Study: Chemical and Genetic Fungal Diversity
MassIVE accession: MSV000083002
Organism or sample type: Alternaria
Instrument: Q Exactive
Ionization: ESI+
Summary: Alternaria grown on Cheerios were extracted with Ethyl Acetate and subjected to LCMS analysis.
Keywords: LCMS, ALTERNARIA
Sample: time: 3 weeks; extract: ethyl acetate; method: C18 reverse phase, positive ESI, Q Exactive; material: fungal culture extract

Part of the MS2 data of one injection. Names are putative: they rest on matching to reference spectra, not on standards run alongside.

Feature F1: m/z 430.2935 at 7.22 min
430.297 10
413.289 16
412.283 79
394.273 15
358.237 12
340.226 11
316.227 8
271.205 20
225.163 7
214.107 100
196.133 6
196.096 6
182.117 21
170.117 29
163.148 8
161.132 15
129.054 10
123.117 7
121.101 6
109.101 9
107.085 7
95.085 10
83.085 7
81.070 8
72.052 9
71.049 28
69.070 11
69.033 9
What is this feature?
Level 3: C26H39NO4 | [M+H]+ | CCC(C)c1c(O)c(C(=O)C2C3C(C)CC(C)CC3C=CC2C2(C)OC2C)c(O)n1C or isomer.
Assigned peaks: 430.297: precursor; 412.283: C26H38NO3+ (loss of H2O); 394.273: C26H36NO2+ (loss of 2 H2O); 358.237: C22H32NO3+ (loss of C4H8O); 340.226: C22H30NO2+ (loss of C4H10O2); 316.227: C20H30NO2+; 225.163: C17H21+; 214.107: C10H16NO4+; 196.133: C11H18NO2+; 196.096: C10H14NO3+; 182.117: C10H16NO2+; 170.117: C9H16NO2+; 163.148: C12H19+; 161.132: C12H17+; 109.101: C8H13+; 107.085: C8H11+; 95.085: C7H11+; 81.070: C6H9+; 69.070: C5H9+

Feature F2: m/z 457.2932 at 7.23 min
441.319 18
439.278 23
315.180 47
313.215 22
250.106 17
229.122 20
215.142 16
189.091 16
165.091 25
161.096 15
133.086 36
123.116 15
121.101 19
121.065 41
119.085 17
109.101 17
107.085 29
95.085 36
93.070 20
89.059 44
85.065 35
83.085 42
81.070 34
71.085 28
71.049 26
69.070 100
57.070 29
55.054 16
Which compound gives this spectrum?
Ion formula C28H41O5+; adduct and structure open.
Candidates for C28H40O5 [M+H]+, with the chance of each: 0.16 CC(C)C(C)C=CC(C)C1CCC2(OO)C3=CC(=O)C4=CC(=O)CCC4(C)C3(O)CCC12C; 0.03 CC(C)C(C)C=CC(C)C1CCC23OC24C=CC25OOC4(CCC13C)C2(C)CCC(=O)C5O (in silico); 0.81 something else
Assigned peaks: 313.215: C21H29O2+; 229.122: C15H17O2+; 215.142: C15H19O+; 189.091: C12H13O2+; 165.091: C10H13O2+; 161.096: C11H13O+; 123.116: C9H15+; 121.065: C8H9O+; 119.085: C9H11+; 109.101: C8H13+; 107.085: C8H11+; 95.085: C7H11+; 93.070: C7H9+; 85.065: C5H9O+; 83.085: C6H11+; 81.070: C6H9+; 71.085: C5H11+; 71.049: C4H7O+; 69.070: C5H9+; 57.070: C4H9+; 55.054: C4H7+

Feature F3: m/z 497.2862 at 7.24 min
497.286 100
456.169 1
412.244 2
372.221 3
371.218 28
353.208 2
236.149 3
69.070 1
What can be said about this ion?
C28H42NaO6+; most likely C28H42O6 as [M+Na]+. No structure assigned.
Assigned peaks: 497.286: precursor; 371.218: C21H32NaO4+; 353.208: C21H30NaO3+

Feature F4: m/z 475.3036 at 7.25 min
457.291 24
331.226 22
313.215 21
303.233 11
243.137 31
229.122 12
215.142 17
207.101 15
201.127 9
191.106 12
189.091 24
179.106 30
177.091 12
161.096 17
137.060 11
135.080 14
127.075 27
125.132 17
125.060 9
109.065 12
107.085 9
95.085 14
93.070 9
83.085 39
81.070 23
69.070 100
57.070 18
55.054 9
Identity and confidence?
Best ion formula, uncertain: C28H43O6+.
Assigned peaks: 331.226: C21H31O3+; 313.215: C21H29O2+; 243.137: C16H19O2+; 229.122: C15H17O2+; 215.142: C15H19O+; 207.101: C12H15O3+; 201.127: C14H17O+; 191.106: C12H15O2+; 189.091: C12H13O2+; 179.106: C11H15O2+; 177.091: C11H13O2+; 161.096: C11H13O+; 137.060: C8H9O2+; 135.080: C9H11O+; 127.075: C7H11O2+; 125.132: C9H17+; 125.060: C7H9O2+; 109.065: C7H9O+; 107.085: C8H11+; 95.085: C7H11+; 93.070: C7H9+; 83.085: C6H11+; 81.070: C6H9+; 69.070: C5H9+; 57.070: C4H9+; 55.054: C4H7+

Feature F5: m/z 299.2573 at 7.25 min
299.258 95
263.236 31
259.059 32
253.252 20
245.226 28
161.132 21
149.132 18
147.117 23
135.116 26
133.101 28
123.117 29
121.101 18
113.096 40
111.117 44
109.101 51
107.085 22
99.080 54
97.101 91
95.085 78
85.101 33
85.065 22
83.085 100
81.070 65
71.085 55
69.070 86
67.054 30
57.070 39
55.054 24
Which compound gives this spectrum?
Ion formula C18H35O3+; adduct and structure open.
Assigned peaks: 299.258: precursor; 263.236: C18H31O+ (loss of 2 H2O); 253.252: C17H33O+ (loss of CH2O2); 245.226: C18H29+ (loss of 3 H2O); 161.132: C12H17+; 149.132: C11H17+; 147.117: C11H15+; 135.116: C10H15+; 123.117: C9H15+; 113.096: C7H13O+; 111.117: C8H15+; 109.101: C8H13+; 107.085: C8H11+; 99.080: C6H11O+; 97.101: C7H13+; 95.085: C7H11+; 85.101: C6H13+; 85.065: C5H9O+; 83.085: C6H11+; 81.070: C6H9+; 71.085: C5H11+; 69.070: C5H9+; 67.054: C5H7+; 57.070: C4H9+; 55.054: C4H7+

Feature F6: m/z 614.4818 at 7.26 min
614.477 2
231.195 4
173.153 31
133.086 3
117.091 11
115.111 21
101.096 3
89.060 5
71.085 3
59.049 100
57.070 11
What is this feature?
C31H68NO10+; most likely C31H64O10 as [M+NH4]+. No structure assigned. Likely class: Organooxygen compounds.
Candidates for C31H64O10 [M+NH4]+, with the chance of each: 0.46 CCCCOCC(C)OCC(C)OCC(C)OCC(C)OCC(C)OCC(C)OCC(C)OCC(C)OCC(C)O; 0.09 CCCCOC(C)COC(C)COC(C)COC(C)COC(C)COC(C)COC(C)COC(C)COC(C)CO; 0.45 something else
Assigned peaks: 614.477: precursor; 231.195: C13H27O3+; 173.153: C10H21O2+; 117.091: C6H13O2+; 115.111: C7H15O+; 89.060: C4H9O2+; 59.049: C3H7O+; 57.070: C4H9+

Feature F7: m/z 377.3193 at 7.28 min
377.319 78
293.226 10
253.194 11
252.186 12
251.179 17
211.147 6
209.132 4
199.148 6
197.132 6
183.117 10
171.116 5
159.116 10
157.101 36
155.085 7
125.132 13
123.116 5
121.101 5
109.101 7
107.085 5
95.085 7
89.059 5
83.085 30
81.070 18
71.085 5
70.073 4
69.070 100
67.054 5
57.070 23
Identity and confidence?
Ion formula C28H41+; adduct and structure open.
Assigned peaks: 377.319: precursor; 293.226: C22H29+ (loss of C6H12); 253.194: C19H25+; 252.186: C19H24+•; 251.179: C19H23+; 211.147: C16H19+; 199.148: C15H19+; 197.132: C15H17+; 183.117: C14H15+; 171.116: C13H15+; 159.116: C12H15+; 157.101: C12H13+; 155.085: C12H11+; 125.132: C9H17+; 123.116: C9H15+; 109.101: C8H13+; 107.085: C8H11+; 95.085: C7H11+; 83.085: C6H11+; 81.070: C6H9+; 71.085: C5H11+; 69.070: C5H9+; 67.054: C5H7+; 57.070: C4H9+

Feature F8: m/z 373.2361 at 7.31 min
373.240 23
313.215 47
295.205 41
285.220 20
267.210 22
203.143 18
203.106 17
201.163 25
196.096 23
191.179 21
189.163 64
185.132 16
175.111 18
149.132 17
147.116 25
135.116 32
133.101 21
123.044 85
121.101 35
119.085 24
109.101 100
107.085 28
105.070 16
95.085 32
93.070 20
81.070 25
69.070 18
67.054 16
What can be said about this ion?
Best ion formula, uncertain: C23H33O4+.
Assigned peaks: 373.240: precursor; 313.215: C21H29O2+ (loss of C2H4O2); 295.205: C21H27O+ (loss of C2H6O3); 285.220: C20H29O+ (loss of C3H4O3); 267.210: C20H27+; 203.143: C14H19O+; 203.106: C13H15O2+; 201.163: C15H21+; 191.179: C14H23+; 189.163: C14H21+; 185.132: C14H17+; 175.111: C12H15O+; 149.132: C11H17+; 147.116: C11H15+; 135.116: C10H15+; 123.044: C7H7O2+; 119.085: C9H11+; 109.101: C8H13+; 107.085: C8H11+; 105.070: C8H9+; 95.085: C7H11+; 93.070: C7H9+; 81.070: C6H9+; 69.070: C5H9+; 67.054: C5H7+

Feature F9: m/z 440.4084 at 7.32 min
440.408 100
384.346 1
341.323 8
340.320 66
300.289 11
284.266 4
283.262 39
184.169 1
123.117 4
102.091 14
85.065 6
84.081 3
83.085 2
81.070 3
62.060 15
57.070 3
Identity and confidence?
C27H54NO3+; most likely C27H53NO3 as [M+H]+. No structure assigned. Likely class: Fatty Acyls.
Candidates for C27H53NO3 [M+H]+, with the chance of each: 0.20 CCCCCCCCCCCCCCCC(=O)OCCN1C(C)(C)CC(O)CC1(C)C (in silico); 0.80 something else
Assigned peaks: 440.408: precursor; 340.320: C21H42NO2+; 300.289: C18H38NO2+; 283.262: C18H35O2+; 123.117: C9H15+; 102.091: C5H12NO+; 85.065: C5H9O+; 84.081: C5H10N+; 62.060: C2H8NO+; 57.070: C4H9+

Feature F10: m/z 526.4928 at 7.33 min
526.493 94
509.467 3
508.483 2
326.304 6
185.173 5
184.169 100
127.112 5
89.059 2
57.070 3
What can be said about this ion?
C31H64N3O3+; most likely C31H63N3O3 as [M+H]+. No structure assigned.
Candidates for C31H63N3O3 [M+H]+, with the chance of each: 0.06 CCCCCCCC(=O)NCCCNCCCCNC(=O)CCCCCCCCCCCCCCCO (in silico); 0.04 CCCCCCCCCCCCCC(O)CC(=O)NCCCCNCCCNC(=O)CCCCCCC (in silico); 0.90 something else
Assigned peaks: 526.493: precursor; 326.304: C20H40NO2+; 184.169: C11H22NO+; 127.112: C8H15O+

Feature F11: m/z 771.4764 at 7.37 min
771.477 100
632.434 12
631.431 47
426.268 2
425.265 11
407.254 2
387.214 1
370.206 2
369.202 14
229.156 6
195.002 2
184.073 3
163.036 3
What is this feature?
No confident match or formula.

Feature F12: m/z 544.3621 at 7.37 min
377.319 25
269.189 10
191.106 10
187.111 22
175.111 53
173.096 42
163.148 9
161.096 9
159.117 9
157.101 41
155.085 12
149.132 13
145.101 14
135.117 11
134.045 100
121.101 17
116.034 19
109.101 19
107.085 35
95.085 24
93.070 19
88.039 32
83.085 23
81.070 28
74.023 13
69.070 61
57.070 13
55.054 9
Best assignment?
C32H50NO6+; most likely C32H49NO6 as [M+H]+. No structure assigned.
Assigned peaks: 377.319: C28H41+; 269.189: C19H25O+; 191.106: C12H15O2+; 187.111: C13H15O+; 175.111: C12H15O+; 173.096: C12H13O+; 163.148: C12H19+; 161.096: C11H13O+; 159.117: C12H15+; 157.101: C12H13+; 155.085: C12H11+; 149.132: C11H17+; 145.101: C11H13+; 135.117: C10H15+; 134.045: C4H8NO4+; 116.034: C4H6NO3+; 109.101: C8H13+; 107.085: C8H11+; 95.085: C7H11+; 93.070: C7H9+; 88.039: C3H6NO2+; 83.085: C6H11+; 81.070: C6H9+; 74.023: C2H4NO2+; 69.070: C5H9+; 57.070: C4H9+; 55.054: C4H7+
